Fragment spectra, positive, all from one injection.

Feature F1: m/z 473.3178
417.2564 11 C25H38O3P+ loss of C4H8
361.1934 100 C21H30O3P+
305.1293 43 C17H22O3P+
249.0676 28 C13H14O3P+
72.8785 6
57.0704 8 C4H9+
Interpretation: Likely formula C29H45O3P ([M+H]+, ion C29H46O3P+). Likely class: Benzene and substituted derivatives. RT 544 s.
Structure candidates for C29H45O3P [M+H]+, most likely first: 0.25 CC(C)(C)c1ccc(OP(C)(=O)Oc2ccc(C(C)(C)C)cc2C(C)(C)C)c(C(C)(C)C)c1; 0.14 bis(2,4-ditert-butylphenyl) methyl phosphite, COP(Oc1ccc(C(C)(C)C)cc1C(C)(C)C)Oc1ccc(C(C)(C)C)cc1C(C)(C)C; 0.11 Cc1cc(C(C)(C)C)c(OP(O)Oc2ccc(C(C)(C)C)cc2C(C)(C)C)c(C(C)(C)C)c1; 0.50 none of these

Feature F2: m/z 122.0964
122.0964 100 C8H12N+ (precursor)
107.0730 11 C7H9N+•
95.0191 1
94.0654 1 C6H8N+ loss of C2H4
69.8940 1
67.0545 1 C5H7+ loss of C3H5N
Interpretation: Likely formula C8H11N ([M+H]+, ion C8H12N+). RT 580 s.
Structure candidates for C8H11N [M+H]+, most likely first: 0.38 N,N-Dimethylaniline, CN(C)c1ccccc1; 0.10 2-ethylidene-5-methyl-1H-pyridine, CC=C1C=CC(C)=CN1; 0.10 2,4,6-Trimethylpyridine, Cc1cc(C)nc(C)c1; 0.42 none of these

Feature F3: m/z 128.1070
128.1071 100 C7H14NO+ (precursor)
118.9672 3
100.0757 4 C5H10NO+ loss of C2H4
72.9151 2
69.0703 21 C5H9+ loss of C2H5NO
60.0449 24 C2H6NO+ loss of C5H8
58.0658 3 C3H8N+ loss of C4H6O
Interpretation: Ion formula C7H14NO+; adduct and structure open. RT 701 s.
Structure candidates for C7H13NO [M+H]+, most likely first: 0.17 N-cyclopentylacetamide, CC(=O)NC1CCCC1; 0.04 2,4,4-trimethyl-5,6-dihydro-1,3-oxazine, CC1=NC(C)(C)CCO1; 0.79 none of these

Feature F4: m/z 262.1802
262.1802 100 C16H24NO2+ (precursor)
245.1531 3 C16H21O2+ loss of NH3
220.1694 1 C14H22NO+ loss of C2H2O
217.1580 1
206.1178 1 C12H16NO2+ loss of C4H8
205.1225 1 C13H17O2+ loss of C3H7N
189.0913 8 C12H13O2+ loss of C4H11N
179.1066 1
165.0916 1
164.1074 1 C10H14NO+ loss of C6H10O
161.0963 2 C11H13O+
149.0600 1 C9H9O2+
58.0657 30 C3H8N+
57.0704 7 C4H9+
Interpretation: Ion formula C16H24NO2+; adduct and structure open. RT 707 s.

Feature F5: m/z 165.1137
165.1137 89 C8H13N4+ (precursor)
149.0912 3
149.0825 4 C7H9N4+ loss of CH4
149.0711 2
148.0870 100 C8H10N3+ loss of NH3
147.0917 5
142.9670 28
133.9744 3
125.0822 19 C5H9N4+ loss of C3H4
125.0713 4
124.0870 48 C6H10N3+ loss of C2H3N
123.0916 6 C7H11N2+ loss of CH2N2
116.9718 4
115.9642 10
107.0604 66 C6H7N2+ loss of C2H6N2
83.9300 2
83.0606 54 C4H7N2+ loss of C4H6N2
66.0342 7 C4H4N+ loss of C4H9N3
59.0609 2
Interpretation: Ion formula C8H13N4+; adduct and structure open. RT 707 s.

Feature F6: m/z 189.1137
189.1138 100 C10H13N4+ (precursor)
172.0868 7 C10H10N3+ loss of NH3
149.0822 1 C7H9N4+ loss of C3H4
149.0717 2
148.0871 15 C8H10N3+ loss of C2H3N
131.0600 1 C8H7N2+ loss of C2H6N2
125.9429 1
108.0818 1 C7H10N+ loss of C3H3N3
108.0562 1 C5H6N3+ loss of C5H7N
107.0606 9 C6H7N2+ loss of C4H6N2
91.0162 1
86.0478 1
66.0344 1 C4H4N+
Interpretation: Ion formula C10H13N4+; adduct and structure open. RT 708 s.

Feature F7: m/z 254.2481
254.2481 100 C16H32NO+ (precursor)
243.9010 4
231.8987 4
225.8900 2
222.8875 5
221.8850 9
220.8844 22
218.8686 5
212.2376 52 C14H30N+ loss of C2H2O
208.8852 3
206.8917 10
202.8739 4
171.8791 3
125.1320 5 C9H17+
111.1172 10 C8H15+
97.1013 16 C7H13+
83.0858 27 C6H11+
71.0861 3 C5H11+
69.0702 35 C5H9+
60.0449 24 C2H6NO+
57.0705 14 C4H9+
55.0548 5 C4H7+
Interpretation: Ion formula C16H32NO+; adduct and structure open. RT 709 s.
Structure candidates, most likely first: 0.19 N-[(Z)-tetradec-9-enyl]acetamide, CCCCC=CCCCCCCCCNC(C)=O as [M+H]+; 0.04 N-(3-hydroxytetradecan-2-yl)acetamide, CCCCCCCCCCCC(O)C(C)NC(C)=O as [M+H-H2O]+; 0.77 none of these

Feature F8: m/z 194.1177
194.1176 100 C11H16NO2+ (precursor)
188.9246 21
148.9769 21
141.9705 6
137.0224 3
136.0471 4
135.0440 61 C8H7O2+ loss of C3H9N
130.9665 6
129.9789 3
128.0565 3
125.8677 4
112.9667 4
111.9683 15
93.8826 3
74.0448 3
72.9373 3
66.9728 3
58.0656 16 C3H8N+
Interpretation: Likely formula C11H15NO2 ([M+H]+, ion C11H16NO2+). RT 739 s.
Structure candidates for C11H15NO2 [M+H]+, most likely first: 0.07 1,3-Benzodioxolylbutanamine, CCC(N)Cc1ccc2c(c1)OCO2; 0.03 CNC(C)Cc1cccc(C(=O)O)c1 (in silico); 0.90 none of these

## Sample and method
Organism: Mus musculus
Mass spectrometer: Q Exactive
Sample: material: adrenal gland; sex: female; extract: methanol-water (1:1); method: C18 reverse phase, positive ESI, Q Exactive
Dataset: ABX 3D Mouse Plates 17-21
Tags: Antibiotics, mouse models
